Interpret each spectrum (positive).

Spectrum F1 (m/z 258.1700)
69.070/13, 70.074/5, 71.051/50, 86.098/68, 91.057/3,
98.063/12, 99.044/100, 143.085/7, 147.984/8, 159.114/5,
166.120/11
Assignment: Ion C13H24NO4+, likely [M+H]+ of C13H23NO4; structure open. Likely class: Carboxylic acids and derivatives. (p = 0.96). RT 17.3 min.
Peak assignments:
- 143.085 C11H11+
- 99.044 C5H7O2+
- 86.098 C5H12N+
- 69.070 C5H9+
Candidates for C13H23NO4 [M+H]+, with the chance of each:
- CCOC(=O)C(NC(=O)CCC(C)=O)C(C)CC (in silico), p=14%
- none of these, p=86%

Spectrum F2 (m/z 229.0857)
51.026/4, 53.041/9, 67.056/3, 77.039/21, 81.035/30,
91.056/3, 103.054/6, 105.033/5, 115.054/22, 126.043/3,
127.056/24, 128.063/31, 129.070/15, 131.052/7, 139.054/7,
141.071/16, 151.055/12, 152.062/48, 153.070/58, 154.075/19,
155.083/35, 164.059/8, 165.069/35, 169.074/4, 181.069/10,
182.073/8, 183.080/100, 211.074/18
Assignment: Ion C14H13O3+, likely [M+H]+ of C14H12O3; structure open. (p = 0.99). RT 17.2 min.
Peak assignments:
- 183.080 C13H11O+ loss of CH2O2
- 153.070 C12H9+ loss of C2H4O3
- 151.055 C12H7+ loss of C2H6O3
- 139.054 C11H7+ loss of C3H6O3
- 129.070 C10H9+
- 115.054 C9H7+
- 105.033 C7H5O+
- 103.054 C8H7+
- 77.039 C6H5+

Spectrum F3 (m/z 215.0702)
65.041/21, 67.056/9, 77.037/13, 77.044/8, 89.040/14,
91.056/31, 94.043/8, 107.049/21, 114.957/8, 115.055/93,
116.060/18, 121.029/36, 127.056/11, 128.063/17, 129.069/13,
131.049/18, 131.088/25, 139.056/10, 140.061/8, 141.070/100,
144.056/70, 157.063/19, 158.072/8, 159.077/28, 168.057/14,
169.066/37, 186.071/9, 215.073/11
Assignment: The ion is C13H11O3+. (p = 1.00). RT 17.6 min.
Peak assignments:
- 215.073 C13H11O3+ (precursor)
- 169.066 C12H9O+ loss of CH2O2
- 141.070 C11H9+ loss of C2H2O3
- 139.056 C11H7+ loss of C2H4O3
- 131.049 C9H7O+ loss of C4H4O2
- 129.069 C10H9+ loss of C3H2O3
- 121.029 C7H5O2+ loss of C6H6O
- 115.055 C9H7+
- 107.049 C7H7O+

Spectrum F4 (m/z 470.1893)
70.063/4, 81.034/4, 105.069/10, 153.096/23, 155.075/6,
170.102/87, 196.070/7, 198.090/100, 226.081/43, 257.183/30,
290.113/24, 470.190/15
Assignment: No annotation. RT 17.8 min.

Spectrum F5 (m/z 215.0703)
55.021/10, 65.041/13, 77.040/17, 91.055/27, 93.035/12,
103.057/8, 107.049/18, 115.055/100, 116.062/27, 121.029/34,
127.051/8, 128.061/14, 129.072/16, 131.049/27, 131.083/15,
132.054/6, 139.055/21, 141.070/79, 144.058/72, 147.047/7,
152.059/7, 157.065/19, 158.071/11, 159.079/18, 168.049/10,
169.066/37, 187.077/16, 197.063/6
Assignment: The ion is C13H11O3+. (p = 1.00). RT 17.6 min.
Peak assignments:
- 169.066 C12H9O+ loss of CH2O2
- 157.065 C11H9O+ loss of C2H2O2
- 141.070 C11H9+ loss of C2H2O3
- 139.055 C11H7+ loss of C2H4O3
- 131.049 C9H7O+ loss of C4H4O2
- 121.029 C7H5O2+ loss of C6H6O
- 115.055 C9H7+
- 107.049 C7H7O+
- 93.035 C6H5O+
- 91.055 C7H7+

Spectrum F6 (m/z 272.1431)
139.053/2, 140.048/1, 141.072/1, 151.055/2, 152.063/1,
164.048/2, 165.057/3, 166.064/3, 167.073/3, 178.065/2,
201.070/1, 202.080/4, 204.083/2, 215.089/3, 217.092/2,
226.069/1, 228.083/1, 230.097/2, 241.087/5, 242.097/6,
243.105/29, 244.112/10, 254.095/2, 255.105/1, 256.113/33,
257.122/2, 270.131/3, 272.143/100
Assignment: Ion C20H18N+, likely [M+H]+ of C20H17N; structure open. Likely class: Indoles and derivatives. (p = 0.91). RT 17.4 min.
Peak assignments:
- 272.143 C20H18N+ (precursor)
- 256.113 C19H14N+ loss of CH4
- 244.112 C18H14N+ loss of C2H4
- 242.097 C18H12N+ loss of C2H6
- 230.097 C17H12N+ loss of C3H6
- 178.065 C13H8N+ loss of C7H10
- 166.064 C12H8N+
- 151.055 C12H7+
- 139.053 C11H7+

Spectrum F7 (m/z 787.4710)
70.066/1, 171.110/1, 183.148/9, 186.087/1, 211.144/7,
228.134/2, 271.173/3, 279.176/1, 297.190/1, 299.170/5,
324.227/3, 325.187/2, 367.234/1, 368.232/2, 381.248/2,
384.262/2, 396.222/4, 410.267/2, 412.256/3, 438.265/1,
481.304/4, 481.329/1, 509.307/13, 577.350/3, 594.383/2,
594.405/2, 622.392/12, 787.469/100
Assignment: Ion C39H63N8O9+, likely [M+H]+ of C39H62N8O9; structure open. (p = 0.94). RT 17.4 min.
Peak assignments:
- 787.469 C39H63N8O9+ (precursor)
- 271.173 C7H23N6O5+
- 228.134 C10H18N3O3+
- 211.144 C11H19N2O2+
- 186.087 C7H12N3O3+
- 70.066 C4H8N+

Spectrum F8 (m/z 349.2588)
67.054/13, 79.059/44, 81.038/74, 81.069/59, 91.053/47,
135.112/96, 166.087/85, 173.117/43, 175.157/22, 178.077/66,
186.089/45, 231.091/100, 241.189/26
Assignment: Not annotated. RT 17.6 min.

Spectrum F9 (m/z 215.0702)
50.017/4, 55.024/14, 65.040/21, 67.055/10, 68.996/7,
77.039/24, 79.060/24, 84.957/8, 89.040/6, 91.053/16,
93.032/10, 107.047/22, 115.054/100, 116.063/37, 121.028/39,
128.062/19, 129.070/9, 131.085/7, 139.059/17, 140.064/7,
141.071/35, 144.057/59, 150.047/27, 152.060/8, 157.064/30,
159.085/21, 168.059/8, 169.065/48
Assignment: The ion is C13H11O3+. (p = 1.00). RT 17.7 min.
Peak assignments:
- 169.065 C12H9O+ loss of CH2O2
- 157.064 C11H9O+ loss of C2H2O2
- 141.071 C11H9+ loss of C2H2O3
- 131.085 C10H11+ loss of C3O3
- 129.070 C10H9+ loss of C3H2O3
- 121.028 C7H5O2+ loss of C6H6O
- 115.054 C9H7+
- 77.039 C6H5+
- 67.055 C5H7+
- 65.040 C5H5+

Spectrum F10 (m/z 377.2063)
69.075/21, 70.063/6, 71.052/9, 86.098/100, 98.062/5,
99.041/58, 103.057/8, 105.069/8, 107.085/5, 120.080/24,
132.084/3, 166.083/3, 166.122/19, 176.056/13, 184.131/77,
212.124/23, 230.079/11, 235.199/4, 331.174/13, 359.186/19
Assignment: Unassigned. RT 17.3 min.

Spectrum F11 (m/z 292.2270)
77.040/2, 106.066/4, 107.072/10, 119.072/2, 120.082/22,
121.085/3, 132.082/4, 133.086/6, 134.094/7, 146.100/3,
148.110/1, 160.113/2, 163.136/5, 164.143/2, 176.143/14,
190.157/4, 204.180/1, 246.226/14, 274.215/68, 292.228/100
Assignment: Ion C18H30NO2+, likely [M+H]+ of C18H29NO2; structure open. (p = 0.95). RT 17.7 min.
Peak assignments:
- 292.228 C18H30NO2+ (precursor)
- 274.215 C18H28NO+ loss of H2O
- 176.143 C12H18N+
- 132.082 C9H10N+
- 120.082 C8H10N+
- 106.066 C7H8N+

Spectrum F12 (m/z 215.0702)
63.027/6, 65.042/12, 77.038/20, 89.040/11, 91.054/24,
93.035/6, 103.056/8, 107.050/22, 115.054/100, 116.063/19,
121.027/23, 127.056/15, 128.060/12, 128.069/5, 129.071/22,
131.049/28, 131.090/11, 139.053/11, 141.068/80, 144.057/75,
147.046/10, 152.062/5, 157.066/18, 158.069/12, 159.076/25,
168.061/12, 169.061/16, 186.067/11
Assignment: Ion C13H11O3+, likely [M+H]+ of C13H10O3; structure open. (p = 0.98). RT 17.6 min.
Peak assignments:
- 157.066 C11H9O+ loss of C2H2O2
- 139.053 C11H7+ loss of C2H4O3
- 131.049 C9H7O+ loss of C4H4O2
- 129.071 C10H9+ loss of C3H2O3
- 115.054 C9H7+
- 107.050 C7H7O+
- 93.035 C6H5O+
- 91.054 C7H7+
- 89.040 C7H5+
- 77.038 C6H5+

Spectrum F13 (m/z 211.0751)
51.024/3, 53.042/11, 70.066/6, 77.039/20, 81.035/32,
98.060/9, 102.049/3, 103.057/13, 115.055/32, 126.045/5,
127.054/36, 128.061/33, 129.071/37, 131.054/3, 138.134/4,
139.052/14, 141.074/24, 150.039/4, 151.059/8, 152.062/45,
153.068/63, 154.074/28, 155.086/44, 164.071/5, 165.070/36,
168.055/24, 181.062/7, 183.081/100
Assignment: The ion is C14H11O2+. (p = 1.00). RT 17.2 min.
Peak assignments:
- 183.081 C13H11O+ loss of CO
- 165.070 C13H9+ loss of CH2O2
- 155.086 C12H11+ loss of C2O2
- 129.071 C10H9+ loss of C4H2O2
- 127.054 C10H7+ loss of C4H4O2
- 115.055 C9H7+ loss of C5H4O2
- 77.039 C6H5+

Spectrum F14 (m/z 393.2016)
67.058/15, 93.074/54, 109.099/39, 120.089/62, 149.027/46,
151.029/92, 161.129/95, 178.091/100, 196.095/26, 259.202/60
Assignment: Not annotated. RT 18.0 min.

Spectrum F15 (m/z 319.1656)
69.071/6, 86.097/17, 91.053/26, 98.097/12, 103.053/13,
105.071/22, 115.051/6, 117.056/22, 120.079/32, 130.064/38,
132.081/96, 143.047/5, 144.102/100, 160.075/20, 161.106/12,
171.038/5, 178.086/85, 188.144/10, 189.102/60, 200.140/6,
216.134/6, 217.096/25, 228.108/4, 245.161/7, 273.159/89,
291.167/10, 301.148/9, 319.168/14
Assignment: Ion C17H23N2O4+, likely [M+H]+ of C17H22N2O4; structure open. Likely class: Carboxylic acids and derivatives. (p = 0.99). RT 17.3 min.
Peak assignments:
- 319.168 C17H23N2O4+ (precursor)
- 273.159 C16H21N2O2+ loss of CH2O2
- 217.096 C12H13N2O2+
- 189.102 C11H13N2O+
- 188.144 C13H18N+
- 178.086 C10H12NO2+
- 160.075 C10H10NO+
- 144.102 C7H14NO2+
- 132.081 C9H10N+
- 115.051 C4H7N2O2+
- 105.071 C8H9+
- 98.097 C6H12N+
- 91.053 C7H7+
- 86.097 C5H12N+
- 69.071 C5H9+

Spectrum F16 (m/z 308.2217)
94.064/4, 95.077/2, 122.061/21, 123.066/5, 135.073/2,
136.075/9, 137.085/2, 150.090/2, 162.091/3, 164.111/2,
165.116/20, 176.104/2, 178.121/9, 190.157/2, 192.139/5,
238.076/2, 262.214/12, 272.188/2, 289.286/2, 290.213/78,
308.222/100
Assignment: Ion C18H30NO3+, likely [M+H]+ of C18H29NO3; structure open. Likely class: Pyridines and derivatives. (p = 0.92). RT 17.2 min.
Peak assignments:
- 308.222 C18H30NO3+ (precursor)
- 290.213 C18H28NO2+ loss of H2O
- 192.139 C12H18NO+
- 136.075 C8H10NO+
- 122.061 C7H8NO+
- 94.064 C6H8N+
Candidates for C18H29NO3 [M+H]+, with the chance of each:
- 1-hydroxy-12-(5-hydroxy-6-methylpyridin-2-yl)dodecan-6-one, Cc1nc(CCCCCCC(=O)CCCCCO)ccc1O, p=7%
- CCCCCc1nc(CCCCCCCC(=O)O)ccc1O (in silico), p=6%
- none of these, p=87%

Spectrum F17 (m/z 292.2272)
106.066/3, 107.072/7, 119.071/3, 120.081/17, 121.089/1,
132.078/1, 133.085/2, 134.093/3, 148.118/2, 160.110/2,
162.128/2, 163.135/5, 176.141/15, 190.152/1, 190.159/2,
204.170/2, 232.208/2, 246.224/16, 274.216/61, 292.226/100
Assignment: Ion C18H30NO2+, likely [M+H]+ of C18H29NO2; structure open. (p = 0.96). RT 17.7 min.
Peak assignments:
- 292.226 C18H30NO2+ (precursor)
- 274.216 C18H28NO+ loss of H2O
- 120.081 C8H10N+
- 106.066 C7H8N+

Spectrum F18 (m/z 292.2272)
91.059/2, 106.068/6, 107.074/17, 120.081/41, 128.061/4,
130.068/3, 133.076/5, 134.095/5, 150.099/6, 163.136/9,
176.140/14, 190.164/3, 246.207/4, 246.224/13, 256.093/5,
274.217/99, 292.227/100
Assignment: Ion C18H30NO2+, likely [M+H]+ of C18H29NO2; structure open. (p = 0.96). RT 17.8 min.
Peak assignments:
- 292.227 C18H30NO2+ (precursor)
- 274.217 C18H28NO+ loss of H2O
- 134.095 C9H12N+
- 120.081 C8H10N+

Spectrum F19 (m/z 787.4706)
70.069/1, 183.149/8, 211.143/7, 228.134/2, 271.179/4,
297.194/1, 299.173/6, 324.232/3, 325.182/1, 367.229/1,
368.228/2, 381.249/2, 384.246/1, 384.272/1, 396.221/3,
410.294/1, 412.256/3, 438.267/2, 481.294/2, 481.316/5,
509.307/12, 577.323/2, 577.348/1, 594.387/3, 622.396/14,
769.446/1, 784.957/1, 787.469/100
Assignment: Ion C39H63N8O9+, likely [M+H]+ of C39H62N8O9; structure open. (p = 0.93). RT 17.4 min.
Peak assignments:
- 787.469 C39H63N8O9+ (precursor)
- 577.323 C29H45N4O8+
- 410.294 C24H36N5O+
- 324.232 C22H30NO+
- 297.194 C14H25N4O3+
- 228.134 C10H18N3O3+
- 211.143 C11H19N2O2+
- 183.149 C10H19N2O+

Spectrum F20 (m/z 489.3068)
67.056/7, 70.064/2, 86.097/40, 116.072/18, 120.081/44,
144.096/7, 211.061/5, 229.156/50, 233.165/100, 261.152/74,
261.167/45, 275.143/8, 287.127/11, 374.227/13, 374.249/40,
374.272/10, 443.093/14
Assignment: Level 4: C27H41FN4OS | [M+H]+. RT 17.6 min.
Peak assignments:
- 374.249 C23H36NOS+
- 374.227 C21H32N3OS+
- 287.127 C18H20FS+
- 261.152 C14H18FN4+
- 233.165 C14H21N2O+
- 211.061 C11H7N4O+
- 86.097 C5H12N+

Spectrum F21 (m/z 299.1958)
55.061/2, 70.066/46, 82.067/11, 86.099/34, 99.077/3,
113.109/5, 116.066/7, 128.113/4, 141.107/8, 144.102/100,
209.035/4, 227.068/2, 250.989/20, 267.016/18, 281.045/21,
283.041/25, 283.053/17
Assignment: No confident match or formula. RT 17.0 min.

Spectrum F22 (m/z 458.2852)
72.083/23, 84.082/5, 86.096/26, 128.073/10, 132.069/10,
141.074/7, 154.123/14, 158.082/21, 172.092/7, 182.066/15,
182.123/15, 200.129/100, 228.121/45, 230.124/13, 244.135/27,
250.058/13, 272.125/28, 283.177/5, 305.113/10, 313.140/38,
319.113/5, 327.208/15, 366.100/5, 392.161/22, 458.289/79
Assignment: No annotation. RT 17.3 min.

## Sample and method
Source given for the study: vinegar
Instrument: Agilent 5977B,  TripleTOF5600
Run details: material: commercial vinegar
Project: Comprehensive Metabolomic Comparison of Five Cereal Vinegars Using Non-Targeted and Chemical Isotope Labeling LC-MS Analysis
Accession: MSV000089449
